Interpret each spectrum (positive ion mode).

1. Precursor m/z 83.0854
- large [15-100%]: 55.0546 [C4H7+ loss of C2H4]
- small [0-15%]: 53.0026, 53.0389 [C4H5+ loss of C2H6], 56.0498, 83.0855 [C6H11+ (precursor)]
ID: The ion is C6H11+. May be an in-source fragment. Confidence 0.99. Elutes at 2431 s.

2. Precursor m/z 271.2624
- large [15-100%]: 55.0545 [C4H7+], 57.0702 [C4H9+], 69.0699 [C5H9+], 71.0856 [C5H11+], 83.0855 [C6H11+], 85.1012 [C6H13+], 97.1012 [C7H13+], 103.0753 [C5H11O2+], 117.0910 [C6H13O2+], 271.2628 [C17H35O2+ (precursor)]
- small [0-15%]: 59.0494 [C3H7O+], 67.0543 [C5H7+], 71.0492 [C4H7O+], 73.0648 [C4H9O+], 81.0699 [C6H9+], 89.0596, 95.0855 [C7H11+], 97.0648 [C6H9O+]
ID: The ion is C17H35O2+. Class: Fatty Acyls. Confidence 1.00. Elutes at 2429 s.

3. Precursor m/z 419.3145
- large [15-100%]: 57.0702 [C4H9+], 71.0856 [C5H11+], 85.1012 [C6H13+], 149.0234 [C8H5O3+]
- small [0-15%]: 167.0341, 392.8373
ID: Formula only (level 4): ion C26H43O4+; adduct uncertain. Elutes at 2432 s.

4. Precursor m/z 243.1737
- large [15-100%]: 225.1636 [C17H21+ loss of H2O], 243.1740 [C17H23O+ (precursor)]
- small [0-15%]: 81.0699 [C6H9+], 119.0857 [C9H11+], 133.1013 [C10H13+], 143.0855 [C11H11+], 145.1013 [C11H13+ loss of C6H10O], 147.0805 [C10H11O+ loss of C7H12], 155.0853 [C12H11+ loss of C5H12O], 157.1011 [C12H13+ loss of C5H10O], 159.1169 [C12H15+ loss of C5H8O], 161.0960 [C11H13O+ loss of C6H10], 169.1012 [C13H13+ loss of C4H10O], 173.0960 [C12H13O+ loss of C5H10], 173.1322 [C13H17+ loss of C4H6O], 183.1170 [C14H15+ loss of C3H8O], 187.1117 [C13H15O+ loss of C4H8], 187.1482 [C14H19+ loss of C3H4O]
ID: The ion is C17H23O+. Confidence 1.00. Elutes at 2430 s.
Structure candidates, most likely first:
- falcarindiol, C=CC(O)C#CC#CC(O)C=CCCCCCCC as [M+H-H2O]+: 8%
- 1,1,4a,6-tetramethyl-2,3,4,9a-tetrahydrofluoren-9-one, Cc1ccc2c(c1)C1(C)CCCC(C)(C)C1C2=O as [M+H]+: 5%
- something else: 87%

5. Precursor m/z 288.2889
- large [15-100%]: 57.0701 [C4H9+], 69.0699 [C5H9+], 83.0854 [C6H11+], 145.0861, 165.1269, 253.0248, 265.2985, 271.2628 [C17H35O2+ loss of NH3]
ID: The ion is C17H38NO2+. Confidence 0.99. Elutes at 2435 s.

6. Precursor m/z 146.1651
- large [15-100%]: 72.0808 [C4H10N+ from *CCCCN], 112.1121, 129.1386 [C7H17N2+ loss of NH3], 146.1652 [C7H20N3+ (precursor)]
- small [0-15%]: 58.0654 [C3H8N+ loss of C4H12N2], 75.0917 [C3H11N2+ loss of C4H9N], 84.0808
ID: Level 2: spermidine | C7H19N3 | [M+H]+ | NCCCCNCCCN. Belongs to Organic nitrogen compounds / Organonitrogen compounds. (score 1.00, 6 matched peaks). Elutes at 2428 s.

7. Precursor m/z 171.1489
- large [15-100%]: 72.0444 [C3H6NO+ loss of C6H13N], 83.0855 [C6H11+ loss of C3H8N2O], 89.0709 [C3H9N2O+ loss of C6H10], 171.1491 [C9H19N2O+ (precursor)]
- small [0-15%]: 55.0546 [C4H7+], 69.0699 [C5H9+], 81.0699, 93.0528, 93.0698, 95.0855, 97.0648, 97.1012, 107.0854, 111.0805, 125.0961
ID: Ion C9H19N2O+, likely [M+H]+ of C9H18N2O; structure open. Confidence 0.92. Elutes at 2430 s.
Structure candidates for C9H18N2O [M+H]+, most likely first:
- 3-Cyclohexyl-1,1-dimethylurea, CN(C)C(=O)NC1CCCCC1: 49%
- something else: 51%

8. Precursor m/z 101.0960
- large [15-100%]: 55.0545 [C4H7+ loss of C2H6O], 57.0702 [C4H9+ loss of C2H4O]
- small [0-15%]: 53.0025, 53.0389, 56.0498, 59.0494 [C3H7O+ loss of C3H6], 59.0606, 60.0446, 83.0491
ID: Ion C6H13O+, likely [M+H]+ of C6H12O; structure open. Class: Organooxygen compounds. Confidence 0.91. Elutes at 2429 s.
Structure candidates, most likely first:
- n-Butyl vinyl ether, C=COCCCC as [M+H]+: 16%
- 2-Butoxyethanol, CCCCOCCO as [M+H-H2O]+: 4%
- 1-ethenoxy-2-methylpropane, C=COCC(C)C as [M+H]+: 4%
- 3-methylpentanal, CCC(C)CC=O as [M+H]+: 3%
- 3,3-Dimethylbutyraldehyde, CC(C)(C)CC=O as [M+H]+: 3%
- something else: 70%

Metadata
Sample origin: Mus musculus
Mass spectrometer: Thermo Exactive Plus Orbitrap
Material: bone marrow-derived macrophages
Treatment: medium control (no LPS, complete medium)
Time: 9 h
Method: HILIC, positive mode
Genotype: wild type
Run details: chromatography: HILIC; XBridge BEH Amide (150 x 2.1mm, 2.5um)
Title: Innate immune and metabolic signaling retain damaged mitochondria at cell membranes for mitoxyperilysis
